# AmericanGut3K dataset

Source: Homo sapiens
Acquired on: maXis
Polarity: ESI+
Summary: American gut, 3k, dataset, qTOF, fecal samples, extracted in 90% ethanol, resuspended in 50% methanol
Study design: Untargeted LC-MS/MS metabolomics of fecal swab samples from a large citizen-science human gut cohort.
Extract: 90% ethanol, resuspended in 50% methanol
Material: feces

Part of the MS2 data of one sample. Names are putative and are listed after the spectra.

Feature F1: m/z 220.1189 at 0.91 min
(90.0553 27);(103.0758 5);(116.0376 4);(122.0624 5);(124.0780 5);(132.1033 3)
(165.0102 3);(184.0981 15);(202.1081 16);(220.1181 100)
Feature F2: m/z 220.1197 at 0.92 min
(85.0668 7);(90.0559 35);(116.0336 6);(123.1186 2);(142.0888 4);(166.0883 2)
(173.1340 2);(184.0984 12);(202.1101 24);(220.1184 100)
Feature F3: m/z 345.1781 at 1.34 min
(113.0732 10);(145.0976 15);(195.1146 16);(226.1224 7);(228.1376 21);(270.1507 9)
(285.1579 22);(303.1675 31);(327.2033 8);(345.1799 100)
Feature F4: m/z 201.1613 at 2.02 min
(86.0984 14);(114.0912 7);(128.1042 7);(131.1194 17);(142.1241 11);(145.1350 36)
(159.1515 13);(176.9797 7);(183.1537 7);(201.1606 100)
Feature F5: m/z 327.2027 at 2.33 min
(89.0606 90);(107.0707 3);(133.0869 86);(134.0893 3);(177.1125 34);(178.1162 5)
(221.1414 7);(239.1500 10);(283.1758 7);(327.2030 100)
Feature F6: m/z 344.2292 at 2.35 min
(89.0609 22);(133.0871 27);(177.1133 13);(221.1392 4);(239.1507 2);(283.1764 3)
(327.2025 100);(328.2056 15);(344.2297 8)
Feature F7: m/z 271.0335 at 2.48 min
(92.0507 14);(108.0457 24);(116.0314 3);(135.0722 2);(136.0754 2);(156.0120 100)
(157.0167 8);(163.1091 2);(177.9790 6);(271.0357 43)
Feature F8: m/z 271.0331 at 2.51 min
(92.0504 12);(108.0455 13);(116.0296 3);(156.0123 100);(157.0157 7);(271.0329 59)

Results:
F1 (220.1189): Tentative: pantothenic acid (C9H17NO5, [M+H]+), CC(C)(CO)C(O)C(=O)NCCC(=O)O, or a close isomer.
Annotated peaks: 90.0553 C3H8NO2+ loss of C6H10O3 | 103.0758 C5H11O2+ loss of C4H7NO3 | 124.0780 C7H10NO+ loss of C2H8O4 | 184.0981 C9H14NO3+ loss of 2 H2O | 202.1081 C9H16NO4+ loss of H2O | 220.1181 precursor
F2 (220.1197): Formula C9H17NO5, ion [M+H]+. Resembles pantothenic acid (CC(C)(CO)C(O)C(=O)NCCC(=O)O) but not peak for peak; possibly an isomer.
Annotated peaks: 85.0668 C5H9O+ loss of C4H9NO4 | 90.0559 C3H8NO2+ loss of C6H10O3 | 116.0336 C4H6NO3+ loss of C5H12O2 | 142.0888 C7H12NO2+ loss of C2H6O3 | 166.0883 C9H12NO2+ loss of 3 H2O | 184.0984 C9H14NO3+ loss of 2 H2O | 202.1101 C9H16NO4+ loss of H2O | 220.1184 precursor
F3 (345.1781): C14H24N4O6, seen as [M+H]+; assigned to Rhodotorulic acid, CC(=O)N(O)CCCC1N=C(O)C(CCCN(O)C(C)=O)N=C1O.
Annotated peaks: 113.0732 C5H9N2O+ | 145.0976 C6H13N2O2+ | 195.1146 C10H15N2O2+ loss of C4H10N2O4 | 285.1579 C12H21N4O4+ loss of C2H4O2 | 303.1675 C12H23N4O5+ loss of C2H2O | 345.1799 precursor
Ranked candidates for C14H24N4O6 [M+H]+: 100% Rhodotorulic acid, CC(=O)N(O)CCCC1N=C(O)C(CCCN(O)C(C)=O)N=C1O | 0% not listed
F4 (201.1613): Likely formula C10H20N2O2 ([M+H]+, ion C10H21N2O2+).
Annotated peaks: 86.0984 C5H12N+ loss of C5H9NO2 | 114.0912 C6H12NO+ loss of C4H9NO | 131.1194 C6H15N2O+ loss of C4H6O | 142.1241 C8H16NO+ loss of C2H5NO | 145.1350 C7H17N2O+ loss of C3H4O | 159.1515 C8H19N2O+ loss of C2H2O | 201.1606 precursor
Ranked candidates for C10H20N2O2 [M+H]+: 12% CCC(=O)NCCCCCNC(C)=O (in silico) | 88% not listed
F5 (327.2027): The ion is C14H31O8+.
Annotated peaks: 89.0606 C4H9O2+ | 177.1125 C8H17O4+ loss of C6H14O4 | 221.1414 C10H21O5+ loss of C4H10O3 | 239.1500 C10H23O6+ loss of C4H8O2 | 283.1758 C12H27O7+ loss of C2H4O | 327.2030 precursor
F6 (344.2292): C14H30O8, seen as [M+NH4]+; assigned to heptaethylene glycol, OCCOCCOCCOCCOCCOCCOCCO.
Annotated peaks: 89.0609 C4H9O2+ (*CCOCCO) | 177.1133 C8H17O4+ (*CCOCCOCCOCCO) | 327.2025 C14H31O8+ loss of NH3 | 344.2297 precursor
Ranked candidates for C14H30O8 [M+NH4]+: 97% heptaethylene glycol, OCCOCCOCCOCCOCCOCCOCCO | 3% not listed
F7 (271.0335): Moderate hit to sulfamethizole, Cc1nnc(NS(=O)(=O)c2ccc(N)cc2)s1; C9H10N4O2S2 as [M+H]+. The formula is firmer than the structure.
Annotated peaks: 92.0507 C6H6N+ loss of C3H5N3O2S2 | 108.0457 C6H6NO+ loss of C3H5N3OS2 | 156.0120 C6H6NO2S+ loss of C3H5N3S | 271.0357 precursor
F8 (271.0331): [M+H]+ of sulfamethizole (C9H10N4O2S2); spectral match. Cc1nnc(NS(=O)(=O)c2ccc(N)cc2)s1.
Annotated peaks: 92.0504 C6H6N+ (*c1ccc(N)cc1) | 108.0455 C6H6NO+ loss of C3H5N3OS2 | 156.0123 C6H6NO2S+ (*S(=O)(=O)c1ccc(N)cc1) | 271.0329 precursor
